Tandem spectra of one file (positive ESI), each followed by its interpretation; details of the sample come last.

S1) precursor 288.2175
{85.0288,4067 [C4H5O2+] 123.0795,334 127.1118,574 [C8H15O+] 143.0927,264 144.0956,339 153.0881,264 156.0199,316 229.1441,1346 [C12H21O4+ (loss of C3H9N)] 265.8573,268 288.2176,9999 [C15H30NO4+ precursor]}
Assignment: Composition C15H30NO4+; not identified further. Class: Fatty Acyls. RT = 263 s

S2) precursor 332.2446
{85.0292,1198 [C4H5O2+] 135.1156,414 144.1007,724 145.0503,690 [C6H9O4+] 153.1286,681 227.1163,414 255.1056,569 293.0370,431 313.1476,603 332.2444,9999 [C17H34NO5+ precursor]}
Assignment: CAR 10:0;O, C17H33NO5, [M+H]+; acylcarnitine by its class-specific fragments. RT = 266 s

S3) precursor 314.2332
{85.0283,4270 [C4H5O2+] 86.0311,124 93.0722,101 135.1168,160 144.1038,188 153.1274,274 [C10H17O+] 255.1600,921 [C14H23O4+ (loss of C3H9N)] 256.1653,147 314.2329,9999 [C17H32NO4+ precursor]}
Assignment: Composition C17H32NO4+; not identified further. Class: Fatty Acyls. RT = 305 s

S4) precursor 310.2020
{79.0546,303 [C6H7+] 85.0284,4172 [C4H5O2+] 93.0692,461 [C7H9+] 131.0846,468 144.1031,689 [C7H14NO2+] 149.0987,626 202.1056,487 203.0238,455 251.1338,1283 310.2028,9999 [C17H28NO4+ precursor]}
Assignment: Composition C17H28NO4+; not identified further. Class: Fatty Acyls. RT = 261 s

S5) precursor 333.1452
{197.0714,1041 [C12H9N2O+] 213.0986,2411 225.0660,1357 226.0737,3886 [C13H10N2O2+•] 241.0971,7153 [C14H13N2O2+ (loss of C3H8O3)] 242.0993,1383 255.1132,2846 [C15H15N2O2+ (loss of C2H6O3)] 283.1076,9999 [C16H15N2O3+ (loss of CH6O2)] 301.1178,9945 [C16H17N2O4+ (loss of CH4O)] 302.1199,2187}
Assignment: Ion C17H21N2O5+, likely [M+H]+ of C17H20N2O5; structure open. RT = 242 s

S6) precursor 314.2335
{85.0287,3208 [C4H5O2+] 135.1133,325 144.1022,202 [C7H14NO2+] 153.1288,183 190.1307,187 255.1611,1067 256.1646,142 287.1370,151 312.2220,258 314.2335,9999 [C17H32NO4+ precursor]}
Assignment: Level 3: CAR 10:1 | C17H31NO4 | [M+H]+. RT = 306 s

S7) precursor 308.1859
{81.0692,114 85.0285,3547 [C4H5O2+] 123.0427,189 144.1015,327 [C7H14NO2+] 147.0810,1698 [C10H11O+] 148.0848,309 165.0919,1114 [C10H13O2+] 249.1119,3391 [C14H17O4+ (loss of C3H9N)] 250.1147,647 308.1869,9999 [C17H26NO4+ precursor]}
Assignment: Composition C17H26NO4+; not identified further. RT = 248 s

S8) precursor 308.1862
{79.0539,374 [C6H7+] 85.0284,6362 [C4H5O2+] 86.0320,379 121.1027,388 147.0819,1769 157.0523,301 165.0917,1463 [C10H13O2+] 249.1134,3806 [C14H17O4+ (loss of C3H9N)] 250.1165,614 308.1856,9999 [C17H26NO4+ precursor]}
Assignment: Composition C17H26NO4+; not identified further. RT = 249 s

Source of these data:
Species: Homo sapiens
MS platform: maXis 4G
Preparation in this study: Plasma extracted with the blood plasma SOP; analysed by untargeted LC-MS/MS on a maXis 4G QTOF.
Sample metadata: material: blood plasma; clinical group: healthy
Study: Nobel twin study blood plasma
